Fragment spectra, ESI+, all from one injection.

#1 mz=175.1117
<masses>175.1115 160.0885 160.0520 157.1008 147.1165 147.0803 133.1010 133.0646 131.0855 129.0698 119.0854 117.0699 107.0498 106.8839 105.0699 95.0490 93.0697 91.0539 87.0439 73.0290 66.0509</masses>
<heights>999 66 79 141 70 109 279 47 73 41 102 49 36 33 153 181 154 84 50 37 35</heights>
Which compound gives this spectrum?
Composition C12H15O+; not identified further. Observed at 120 s.
Peak assignments: 175.1115: C12H15O+ precursor; 160.0885: C11H12O+•; 157.1008: C12H13+ (loss of H2O); 147.1165: C11H15+ (loss of CO); 147.0803: C10H11O+ (loss of C2H4); 133.1010: C10H13+ (loss of C2H2O); 133.0646: C9H9O+ (loss of C3H6); 131.0855: C10H11+ (loss of C2H4O); 129.0698: C10H9+ (loss of C2H6O); 119.0854: C9H11+ (loss of C3H4O); 117.0699: C9H9+ (loss of C3H6O); 107.0498: C7H7O+ (loss of C5H8); 105.0699: C8H9+ (loss of C4H6O); 95.0490: C6H7O+ (loss of C6H8); 93.0697: C7H9+ (loss of C5H6O); 91.0539: C7H7+ (loss of C5H8O)

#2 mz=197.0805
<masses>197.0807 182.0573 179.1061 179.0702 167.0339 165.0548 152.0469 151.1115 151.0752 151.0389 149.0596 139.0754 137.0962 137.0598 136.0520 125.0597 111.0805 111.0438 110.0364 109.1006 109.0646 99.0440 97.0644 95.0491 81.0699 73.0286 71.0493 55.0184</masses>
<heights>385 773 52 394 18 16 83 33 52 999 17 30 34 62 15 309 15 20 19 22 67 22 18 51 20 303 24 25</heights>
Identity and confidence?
Composition C10H13O4+; not identified further. Observed at 121 s.
Peak assignments: 197.0807: C10H13O4+ precursor; 182.0573: C9H10O4+•; 179.0702: C10H11O3+ (loss of H2O); 151.0752: C9H11O2+ (loss of CH2O2); 151.0389: C8H7O3+ (loss of C2H6O); 137.0598: C8H9O2+ (loss of C2H4O2); 125.0597: C7H9O2+ (loss of C3H4O2); 109.0646: C7H9O+ (loss of C3H4O3); 95.0491: C6H7O+ (loss of C4H6O3); 73.0286: C3H5O2+ (loss of C7H8O2)

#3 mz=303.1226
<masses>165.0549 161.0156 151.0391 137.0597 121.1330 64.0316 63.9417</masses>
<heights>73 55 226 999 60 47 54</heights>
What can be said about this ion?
Ion C17H19O5+, likely [M+H]+ of C17H18O5; structure open. Observed at 107 s.
Candidates for C17H18O5 [M+H]+, with the chance of each: COc1ccc(CC(=O)c2ccc(OC)c(OC)c2)cc1O, p=0.42; something else, p=0.58
Peak assignments: 165.0549: C9H9O3+ (loss of C8H10O2); 151.0391: C8H7O3+ (loss of C9H12O2); 137.0597: C8H9O2+ (loss of C9H10O3)

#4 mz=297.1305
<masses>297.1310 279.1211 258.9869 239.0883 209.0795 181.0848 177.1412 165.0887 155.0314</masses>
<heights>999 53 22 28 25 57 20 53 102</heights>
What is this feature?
Ion C13H22NaO6+, likely [M+Na]+ of C13H22O6; structure open. Observed at 121 s.
Peak assignments: 297.1310: C13H22NaO6+ precursor; 279.1211: C13H20NaO5+ (loss of H2O); 239.0883: C10H16NaO5+ (loss of C3H6O); 165.0887: C8H14NaO2+ (loss of C5H8O4); 155.0314: C5H8NaO4+ (loss of C8H14O2)

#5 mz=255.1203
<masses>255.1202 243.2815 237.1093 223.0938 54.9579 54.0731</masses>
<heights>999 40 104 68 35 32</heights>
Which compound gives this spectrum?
Composition C11H20NaO5+; not identified further. Observed at 54 s.
Peak assignments: 255.1202: C11H20NaO5+ precursor; 237.1093: C11H18NaO4+ (loss of H2O); 223.0938: C10H16NaO4+ (loss of CH4O)

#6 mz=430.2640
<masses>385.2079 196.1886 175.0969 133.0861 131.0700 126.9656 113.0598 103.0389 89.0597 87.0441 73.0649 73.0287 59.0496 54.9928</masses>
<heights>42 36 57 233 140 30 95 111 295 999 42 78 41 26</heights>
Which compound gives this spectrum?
Ion C18H40NO10+, likely [M+NH4]+ of C18H36O10; structure open. Observed at 140 s.
Candidates for C18H36O10 [M+NH4]+, with the chance of each: CC(=O)OCCOCCOCCOCCOCCOCCOCCOCCO (in silico), p=0.19; OCCOCCOCCOC=COCCOCCOCCOCCOCCO, p=0.04; something else, p=0.77
Peak assignments: 385.2079: C16H33O10+ (loss of C2H7N); 175.0969: C8H15O4+; 133.0861: C6H13O3+; 131.0700: C6H11O3+; 113.0598: C6H9O2+; 103.0389: C4H7O3+; 89.0597: C4H9O2+; 87.0441: C4H7O2+; 73.0649: C4H9O+; 73.0287: C3H5O2+; 59.0496: C3H7O+

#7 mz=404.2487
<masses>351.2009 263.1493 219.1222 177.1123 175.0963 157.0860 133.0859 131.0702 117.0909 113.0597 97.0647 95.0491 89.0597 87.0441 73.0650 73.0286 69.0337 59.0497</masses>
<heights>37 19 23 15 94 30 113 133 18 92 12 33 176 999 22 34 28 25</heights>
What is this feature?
Composition C16H38NO10+; not identified further. Another ion of the same compound would help confirm this. Observed at 131 s.
Peak assignments: 175.0963: C8H15O4+; 133.0859: C6H13O3+; 131.0702: C6H11O3+; 113.0597: C6H9O2+; 89.0597: C4H9O2+; 87.0441: C4H7O2+

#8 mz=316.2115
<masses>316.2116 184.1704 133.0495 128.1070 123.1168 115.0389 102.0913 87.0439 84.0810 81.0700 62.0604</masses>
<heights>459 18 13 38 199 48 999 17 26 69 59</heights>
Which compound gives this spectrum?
Ion C16H30NO5+, likely [M+H]+ of C16H29NO5; structure open. Likely class: Fatty Acyls. Observed at 111 s.
Candidates for C16H29NO5 [M+H]+, with the chance of each: COC(=O)CCC(=O)OCCN1C(C)(C)CC(O)CC1(C)C, p=0.11; CC1(C)CC(OC(=O)CCCC(=O)O)CC(C)(C)N1CCO (in silico), p=0.03; COC(=O)CCC(=O)OC1CC(C)(C)N(CCO)C(C)(C)C1 (in silico), p=0.03; something else, p=0.83
Peak assignments: 316.2116: C16H30NO5+ precursor; 123.1168: C9H15+ (loss of C7H15NO5); 115.0389: C5H7O3+; 102.0913: C5H12NO+; 81.0700: C6H9+; 62.0604: C2H8NO+

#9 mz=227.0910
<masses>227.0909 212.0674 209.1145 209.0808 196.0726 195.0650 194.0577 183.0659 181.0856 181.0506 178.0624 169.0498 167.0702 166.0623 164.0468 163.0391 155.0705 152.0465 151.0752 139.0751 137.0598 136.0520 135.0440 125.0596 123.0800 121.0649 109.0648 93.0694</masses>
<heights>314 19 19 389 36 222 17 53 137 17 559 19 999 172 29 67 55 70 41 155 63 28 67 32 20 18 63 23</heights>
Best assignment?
Composition C11H15O5+; not identified further. Observed at 118 s.
Peak assignments: 227.0909: C11H15O5+ precursor; 209.0808: C11H13O4+ (loss of H2O); 195.0650: C10H11O4+ (loss of CH4O); 183.0659: C9H11O4+ (loss of C2H4O); 181.0856: C10H13O3+ (loss of CH2O2); 178.0624: C10H10O3+•; 167.0702: C9H11O3+ (loss of C2H4O2); 166.0623: C9H10O3+•; 163.0391: C9H7O3+ (loss of C2H8O2); 155.0705: C8H11O3+ (loss of C3H4O2); 151.0752: C9H11O2+ (loss of C2H4O3); 139.0751: C8H11O2+ (loss of C3H4O3); 137.0598: C8H9O2+ (loss of C3H6O3); 135.0440: C8H7O2+ (loss of C3H8O3); 109.0648: C7H9O+ (loss of C4H6O4)

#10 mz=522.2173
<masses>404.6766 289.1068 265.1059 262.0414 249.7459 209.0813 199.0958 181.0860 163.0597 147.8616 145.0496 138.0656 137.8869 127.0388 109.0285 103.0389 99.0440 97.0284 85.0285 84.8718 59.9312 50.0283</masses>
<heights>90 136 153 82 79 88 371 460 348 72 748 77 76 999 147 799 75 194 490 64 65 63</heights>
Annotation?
Ion C22H36NO13+, likely [M+NH4]+ of C22H32O13; structure open. Observed at 136 s.
Peak assignments: 209.0813: C11H13O4+; 199.0958: C10H15O4+; 181.0860: C10H13O3+; 163.0597: C6H11O5+; 145.0496: C6H9O4+; 127.0388: C6H7O3+; 109.0285: C6H5O2+; 103.0389: C4H7O3+; 99.0440: C5H7O2+; 97.0284: C5H5O2+; 85.0285: C4H5O2+

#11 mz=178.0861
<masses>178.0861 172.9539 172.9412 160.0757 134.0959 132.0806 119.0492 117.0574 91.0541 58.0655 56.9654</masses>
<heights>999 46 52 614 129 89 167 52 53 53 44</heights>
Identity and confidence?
Composition C10H12NO2+; not identified further. Observed at 90 s.
Peak assignments: 178.0861: C10H12NO2+ precursor; 160.0757: C10H10NO+ (loss of H2O); 134.0959: C9H12N+ (loss of CO2); 132.0806: C9H10N+ (loss of CH2O2); 119.0492: C8H7O+ (loss of C2H5NO); 91.0541: C7H7+ (loss of C3H5NO2); 58.0655: C3H8N+ (loss of C7H4O2)

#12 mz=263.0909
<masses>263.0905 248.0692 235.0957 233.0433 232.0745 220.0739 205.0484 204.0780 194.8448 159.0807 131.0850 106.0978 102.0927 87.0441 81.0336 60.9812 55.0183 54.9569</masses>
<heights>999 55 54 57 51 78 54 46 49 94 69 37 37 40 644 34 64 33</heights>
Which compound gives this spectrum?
Composition C14H15O5+; not identified further. Observed at 120 s.
Candidates for C14H14O5 [M+H]+, with the chance of each: 5-[(3,4,5-trimethoxyphenyl)methylidene]furan-2-one, COc1cc(C=C2C=CC(=O)O2)cc(OC)c1OC, p=0.07; 5-(2,4,6-trimethoxyphenyl)furan-2-carbaldehyde, COc1cc(OC)c(-c2ccc(C=O)o2)c(OC)c1, p=0.07; something else, p=0.86
Peak assignments: 263.0905: C14H15O5+ precursor; 235.0957: C13H15O4+ (loss of CO); 220.0739: C12H12O4+•; 159.0807: C11H11O+ (loss of C3H4O4); 131.0850: C10H11+ (loss of C4H4O5); 87.0441: C4H7O2+ (loss of C10H8O3); 81.0336: C5H5O+ (loss of C9H10O4); 55.0183: C3H3O+

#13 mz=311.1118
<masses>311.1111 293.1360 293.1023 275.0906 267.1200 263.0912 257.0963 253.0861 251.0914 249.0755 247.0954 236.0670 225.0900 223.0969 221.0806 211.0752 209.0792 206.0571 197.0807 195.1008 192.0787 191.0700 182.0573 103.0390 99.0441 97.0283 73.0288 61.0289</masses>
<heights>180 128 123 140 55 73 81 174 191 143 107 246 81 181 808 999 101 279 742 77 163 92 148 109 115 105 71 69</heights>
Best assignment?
Ion formula probably C15H19O7+. Observed at 125 s.
Peak assignments: 311.1111: C15H19O7+ precursor; 293.1023: C15H17O6+ (loss of H2O); 275.0906: C15H15O5+ (loss of 2 H2O); 263.0912: C14H15O5+ (loss of CH4O2); 251.0914: C13H15O5+ (loss of C2H4O2); 249.0755: C13H13O5+ (loss of C2H6O2); 236.0670: C12H12O5+•; 223.0969: C12H15O4+ (loss of C3H4O3); 221.0806: C12H13O4+ (loss of C3H6O3); 211.0752: C14H11O2+ (loss of CH8O5); 206.0571: C11H10O4+•; 197.0807: C10H13O4+ (loss of C5H6O3); 195.1008: C11H15O3+ (loss of C4H4O4); 192.0787: C11H12O3+•; 191.0700: C11H11O3+ (loss of C4H8O4); 182.0573: C9H10O4+•; 103.0390: C4H7O3+; 99.0441: C5H7O2+; 97.0283: C5H5O2+; 73.0288: C3H5O2+; 61.0289: C2H5O2+

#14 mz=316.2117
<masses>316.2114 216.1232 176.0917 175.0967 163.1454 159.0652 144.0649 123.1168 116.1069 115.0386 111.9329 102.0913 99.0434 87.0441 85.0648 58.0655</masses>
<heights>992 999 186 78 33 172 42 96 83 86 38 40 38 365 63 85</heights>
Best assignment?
Ion C16H30NO5+, likely [M+H]+ of C16H29NO5; structure open. Observed at 80 s.
Candidates for C16H29NO5 [M+H]+, with the chance of each: COC(=O)CCC(=O)OCCN1C(C)(C)CC(O)CC1(C)C, p=0.49; C=C(CC(=O)OC)OOCCN1C(C)(C)CC(O)CC1(C)C, p=0.06; COC(=O)CCC(=O)OCCN1C(C)(C)CCC(O)C1(C)C, p=0.03; something else, p=0.42
Peak assignments: 316.2114: C16H30NO5+ precursor; 216.1232: C10H18NO4+ (loss of C6H12O); 176.0917: C7H14NO4+ (loss of C9H16O); 175.0967: C8H15O4+ (loss of C8H15NO); 159.0652: C7H11O4+ (loss of C9H19NO); 144.0649: C6H10NO3+ (loss of C10H20O2); 123.1168: C9H15+ (loss of C7H15NO5); 116.1069: C6H14NO+; 115.0386: C5H7O3+; 87.0441: C4H7O2+; 85.0648: C5H9O+; 58.0655: C3H8N+

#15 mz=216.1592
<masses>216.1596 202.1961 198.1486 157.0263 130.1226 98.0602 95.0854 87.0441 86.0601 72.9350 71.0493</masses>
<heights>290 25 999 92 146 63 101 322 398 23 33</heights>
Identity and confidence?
Ion C11H22NO3+, likely [M+H]+ of C11H21NO3; structure open. Likely class: Carboxylic acids and derivatives. Observed at 120 s.
Peak assignments: 216.1596: C11H22NO3+ precursor; 198.1486: C11H20NO2+ (loss of H2O); 130.1226: C7H16NO+ (loss of C4H6O2); 98.0602: C5H8NO+ (loss of C6H14O2); 95.0854: C7H11+ (loss of C4H11NO3); 87.0441: C4H7O2+ (loss of C7H15NO); 86.0601: C4H8NO+ (loss of C7H14O2)

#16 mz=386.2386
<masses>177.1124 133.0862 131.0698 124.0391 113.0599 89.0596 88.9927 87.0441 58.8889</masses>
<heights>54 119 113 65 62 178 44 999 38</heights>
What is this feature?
Ion C16H36NO9+, likely [M+NH4]+ of C16H32O9; structure open. Observed at 130 s.
Candidates for C16H32O9 [M+NH4]+, with the chance of each: CC(=O)OCCOCCOCCOCCOCCOCCOCCO (in silico), p=0.07; COC(=O)CCOCCOCCOCCOCCOCCOCCO, p=0.03; something else, p=0.90
Peak assignments: 177.1124: C8H17O4+; 133.0862: C6H13O3+; 131.0698: C6H11O3+; 113.0599: C6H9O2+; 89.0596: C4H9O2+; 87.0441: C4H7O2+

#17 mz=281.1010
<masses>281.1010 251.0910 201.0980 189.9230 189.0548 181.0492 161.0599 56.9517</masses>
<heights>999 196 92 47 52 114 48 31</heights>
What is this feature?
No annotation. Observed at 45 s.

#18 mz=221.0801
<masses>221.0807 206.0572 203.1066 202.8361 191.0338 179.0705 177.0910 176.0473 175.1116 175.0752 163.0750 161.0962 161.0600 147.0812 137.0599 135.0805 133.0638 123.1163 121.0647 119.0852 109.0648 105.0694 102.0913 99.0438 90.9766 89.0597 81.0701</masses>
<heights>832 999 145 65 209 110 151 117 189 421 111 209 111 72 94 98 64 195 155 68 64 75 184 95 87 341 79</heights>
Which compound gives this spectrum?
Ion C12H13O4+, likely [M+H]+ of C12H12O4; structure open. Observed at 124 s.
Peak assignments: 221.0807: C12H13O4+ precursor; 206.0572: C11H10O4+•; 191.0338: C10H7O4+ (loss of C2H6); 179.0705: C10H11O3+ (loss of C2H2O); 177.0910: C11H13O2+ (loss of CO2); 176.0473: C10H8O3+•; 175.0752: C11H11O2+ (loss of CH2O2); 163.0750: C10H11O2+ (loss of C2H2O2); 161.0600: C10H9O2+ (loss of C2H4O2); 147.0812: C10H11O+ (loss of C2H2O3); 137.0599: C8H9O2+ (loss of C4H4O2); 135.0805: C9H11O+ (loss of C3H2O3); 133.0638: C9H9O+ (loss of C3H4O3); 121.0647: C8H9O+ (loss of C4H4O3); 119.0852: C9H11+ (loss of C3H2O4); 109.0648: C7H9O+ (loss of C5H4O3); 105.0694: C8H9+ (loss of C4H4O4); 99.0438: C5H7O2+ (loss of C7H6O2); 89.0597: C4H9O2+ (loss of C8H4O2); 81.0701: C6H9+ (loss of C6H4O4)

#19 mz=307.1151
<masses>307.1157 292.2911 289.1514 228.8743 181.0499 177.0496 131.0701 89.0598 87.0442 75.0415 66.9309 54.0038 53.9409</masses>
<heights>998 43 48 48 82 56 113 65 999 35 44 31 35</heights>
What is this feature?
Ion C14H20NaO6+, likely [M+Na]+ of C14H20O6; structure open. Observed at 118 s.
Peak assignments: 307.1157: C14H20NaO6+ precursor; 181.0499: C9H9O4+ (loss of C5H11NaO2); 131.0701: C6H11O3+ (loss of C8H9NaO3); 89.0598: C4H9O2+; 87.0442: C4H7O2+

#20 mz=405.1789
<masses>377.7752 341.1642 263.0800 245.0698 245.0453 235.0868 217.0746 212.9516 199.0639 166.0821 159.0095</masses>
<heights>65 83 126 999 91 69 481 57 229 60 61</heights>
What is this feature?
Unknown. Observed at 44 s.

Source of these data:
Organism: Homo sapiens
Mass spectrometer: Q Exactive
Treatment: bacteriophage therapy with antibiotics
Material: nasal cavity swab
Extract: ethanol-water (1:1)
Clinical group: Staphylococcus aureus device infection
Time: day 17
Method: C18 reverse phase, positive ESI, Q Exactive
Title: Bacteriophage
